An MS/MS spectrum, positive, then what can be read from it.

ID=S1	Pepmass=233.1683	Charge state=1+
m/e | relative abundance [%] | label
70.0655 | 3 | 
72.0811 | 8 | C4H10N+
74.0603 | 6 | C3H8NO+
83.0493 | 5 | C5H7O+
84.0810 | 5 | C5H10N+
86.0966 | 45 | C5H12N+
87.0265 | 4 | 
100.0758 | 7 | C5H10NO+
103.0577 | 29 | C5H11S+
103.1230 | 4 | C5H15N2+
131.0526 | 100 | C6H11OS+
146.1177 | 3 | 
159.1129 | 3 | 
168.1384 | 12 | C10H18NO+
179.1067 | 4 | 
185.1649 | 14 | C10H21N2O+
216.1417 | 8 | C11H22NOS+
233.1684 | 70 | C11H25N2OS+ precursor
-> C11H25N2OS+; most likely C11H24N2OS as [M+H]+. No structure assigned. Confidence 0.78. It comes off at 95 s.
Possible structures for C11H24N2OS [M+H]+ (probability): N-(5-aminopentyl)-6-sulfanylhexanamide, NCCCCCNC(=O)CCCCCS 0.33 | CCCC(C)(N)C(=O)NCC(C)CSC 0.08 | 2-amino-2-ethyl-N-(4-methylsulfanylbutan-2-yl)butanamide, CCC(N)(CC)C(=O)NC(C)CCSC 0.06 | something else 0.53

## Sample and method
Organism or sample type: Homo sapiens
Acquired on: Q Exactive
Clinical group: healthy
Method: C18 positive ESI, Q Exactive
Extract: ethanol-water (9:1)
Material: feces
Title: Amerindians UrbanizationGradient
